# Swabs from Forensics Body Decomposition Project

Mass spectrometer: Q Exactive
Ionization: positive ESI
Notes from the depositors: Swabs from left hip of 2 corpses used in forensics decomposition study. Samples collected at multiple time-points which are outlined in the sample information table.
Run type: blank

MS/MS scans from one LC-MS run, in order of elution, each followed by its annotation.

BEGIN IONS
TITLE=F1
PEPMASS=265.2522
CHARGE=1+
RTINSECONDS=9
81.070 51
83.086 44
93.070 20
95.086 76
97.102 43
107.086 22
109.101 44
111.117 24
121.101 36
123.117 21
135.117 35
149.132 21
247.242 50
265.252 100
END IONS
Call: Composition C18H33O+; not identified further.
Peak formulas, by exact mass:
265.252 C18H33O+ precursor
247.242 C18H31+ (H2O lost)
149.132 C11H17+ (C7H16O lost)
135.117 C10H15+ (C8H18O lost)
123.117 C9H15+ (C9H18O lost)
121.101 C9H13+ (C9H20O lost)
111.117 C8H15+ (C10H18O lost)
109.101 C8H13+ (C10H20O lost)
107.086 C8H11+ (C10H22O lost)
97.102 C7H13+ (C11H20O lost)
95.086 C7H11+ (C11H22O lost)
93.070 C7H9+ (C11H24O lost)
83.086 C6H11+ (C12H22O lost)
81.070 C6H9+ (C12H24O lost)

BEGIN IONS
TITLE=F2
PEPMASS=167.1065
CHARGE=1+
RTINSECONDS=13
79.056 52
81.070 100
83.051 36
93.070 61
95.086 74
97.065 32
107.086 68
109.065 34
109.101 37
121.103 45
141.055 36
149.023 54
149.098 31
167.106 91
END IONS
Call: Composition C10H15O2+; not identified further.
Peak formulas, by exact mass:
167.106 C10H15O2+ precursor
121.103 C9H13+ (CH2O2 lost)
109.101 C8H13+ (C2H2O2 lost)
109.065 C7H9O+ (C3H6O lost)
107.086 C8H11+ (C2H4O2 lost)
97.065 C6H9O+ (C4H6O lost)
95.086 C7H11+ (C3H4O2 lost)
93.070 C7H9+ (C3H6O2 lost)
83.051 C5H7O+ (C5H8O lost)
81.070 C6H9+ (C4H6O2 lost)
79.056 C6H7+ (C4H8O2 lost)

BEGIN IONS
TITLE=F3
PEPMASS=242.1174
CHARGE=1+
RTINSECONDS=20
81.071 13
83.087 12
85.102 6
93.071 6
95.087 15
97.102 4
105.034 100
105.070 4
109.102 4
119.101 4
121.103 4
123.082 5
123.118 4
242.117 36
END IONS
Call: Tentative composition C15H16NO2+.
Peak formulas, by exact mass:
242.117 C15H16NO2+ precursor
123.082 C8H11O+ (C7H5NO lost)
105.034 C7H5O+ (C8H11NO lost)
95.087 C7H11+ (C8H5NO2 lost)
93.071 C7H9+ (C8H7NO2 lost)
83.087 C6H11+ (C9H5NO2 lost)
81.071 C6H9+ (C9H7NO2 lost)

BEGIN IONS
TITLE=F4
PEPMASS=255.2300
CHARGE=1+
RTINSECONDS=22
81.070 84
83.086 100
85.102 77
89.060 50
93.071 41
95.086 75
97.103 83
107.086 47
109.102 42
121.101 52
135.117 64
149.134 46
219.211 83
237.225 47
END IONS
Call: Composition C16H31O2+; not identified further. Class: Fatty Acyls.
Peak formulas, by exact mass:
219.211 C16H27+ (2 H2O lost)
135.117 C10H15+ (C6H16O2 lost)
121.101 C9H13+ (C7H18O2 lost)
109.102 C8H13+ (C8H18O2 lost)
107.086 C8H11+ (C8H20O2 lost)
97.103 C7H13+ (C9H18O2 lost)
95.086 C7H11+ (C9H20O2 lost)
93.071 C7H9+ (C9H22O2 lost)
85.102 C6H13+ (C10H18O2 lost)
83.086 C6H11+ (C10H20O2 lost)
81.070 C6H9+ (C10H22O2 lost)

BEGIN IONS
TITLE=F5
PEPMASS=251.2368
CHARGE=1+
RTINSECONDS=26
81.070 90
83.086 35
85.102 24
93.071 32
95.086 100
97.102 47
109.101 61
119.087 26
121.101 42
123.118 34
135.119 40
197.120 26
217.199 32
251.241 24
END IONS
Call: Composition C17H31O+; not identified further.
Peak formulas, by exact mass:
251.241 C17H31O+ precursor
123.118 C9H15+ (C8H16O lost)
121.101 C9H13+ (C8H18O lost)
109.101 C8H13+ (C9H18O lost)
97.102 C7H13+ (C10H18O lost)
95.086 C7H11+ (C10H20O lost)
93.071 C7H9+ (C10H22O lost)
85.102 C6H13+ (C11H18O lost)
83.086 C6H11+ (C11H20O lost)
81.070 C6H9+ (C11H22O lost)

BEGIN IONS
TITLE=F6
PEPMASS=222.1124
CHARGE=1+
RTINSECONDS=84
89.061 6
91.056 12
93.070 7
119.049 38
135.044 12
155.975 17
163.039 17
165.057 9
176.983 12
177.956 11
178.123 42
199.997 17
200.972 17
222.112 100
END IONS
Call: Composition C12H16NO3+; not identified further.
Peak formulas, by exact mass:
222.112 C12H16NO3+ precursor
178.123 C11H16NO+ (CO2 lost)
163.039 C9H7O3+ (C3H9N lost)
135.044 C8H7O2+ (C4H9NO lost)
119.049 C8H7O+ (C4H9NO2 lost)
93.070 C7H9+ (C5H7NO3 lost)
91.056 C7H7+ (C5H9NO3 lost)

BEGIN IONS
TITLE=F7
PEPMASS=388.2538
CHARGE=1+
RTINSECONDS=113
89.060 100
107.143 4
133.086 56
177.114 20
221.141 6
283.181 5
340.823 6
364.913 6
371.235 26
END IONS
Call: Composition C16H38NO9+; not identified further. Class: Organooxygen compounds.
Peak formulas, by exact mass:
133.086 C6H13O3+
89.060 C4H9O2+

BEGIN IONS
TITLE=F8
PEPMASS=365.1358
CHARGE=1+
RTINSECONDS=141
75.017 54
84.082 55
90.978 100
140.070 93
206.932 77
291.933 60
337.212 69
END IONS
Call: Not annotated.

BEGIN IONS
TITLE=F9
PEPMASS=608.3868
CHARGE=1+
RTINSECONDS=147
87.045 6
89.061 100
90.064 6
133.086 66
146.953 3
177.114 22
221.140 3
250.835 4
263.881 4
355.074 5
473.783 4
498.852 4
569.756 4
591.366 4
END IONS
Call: Composition C26H58NO14+; not identified further. Class: Organooxygen compounds.
Peak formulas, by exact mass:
133.086 C6H13O3+
89.061 C4H9O2+
87.045 C4H7O2+

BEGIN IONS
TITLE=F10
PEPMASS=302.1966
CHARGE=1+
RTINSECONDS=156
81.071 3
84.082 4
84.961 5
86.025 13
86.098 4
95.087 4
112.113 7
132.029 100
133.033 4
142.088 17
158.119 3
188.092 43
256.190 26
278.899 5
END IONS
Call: C15H28NO5+; most likely C15H27NO5 as [M+H]+. No structure assigned. Class: Carboxylic acids and derivatives.
Peak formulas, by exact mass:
256.190 C14H26NO3+ (CH2O2 lost)
188.092 C8H14NO4+ (C7H14O lost)
142.088 C7H12NO2+ (C8H16O3 lost)
132.029 C4H6NO4+ (C11H22O lost)
112.113 C7H14N+ (C8H14O5 lost)
86.025 C3H4NO2+

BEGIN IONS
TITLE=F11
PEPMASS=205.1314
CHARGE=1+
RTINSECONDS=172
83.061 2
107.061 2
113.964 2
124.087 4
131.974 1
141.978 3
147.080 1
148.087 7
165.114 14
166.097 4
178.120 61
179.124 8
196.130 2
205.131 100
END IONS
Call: C10H18N2NaO+; most likely C10H18N2O as [M+Na]+. No structure assigned. Another ion of the same compound would help confirm this.
Peak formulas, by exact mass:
205.131 C10H18N2NaO+ precursor
178.120 C9H17NNaO+ (HCN lost)

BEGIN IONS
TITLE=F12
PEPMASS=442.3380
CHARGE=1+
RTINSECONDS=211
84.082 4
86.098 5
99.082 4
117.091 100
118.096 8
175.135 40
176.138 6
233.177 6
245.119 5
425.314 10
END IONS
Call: Composition C21H48NO8+; not identified further. Class: Organooxygen compounds.
Peak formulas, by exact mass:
425.314 C21H45O8+ (NH3 lost)
233.177 C12H25O4+
117.091 C6H13O2+
99.082 C6H11O+
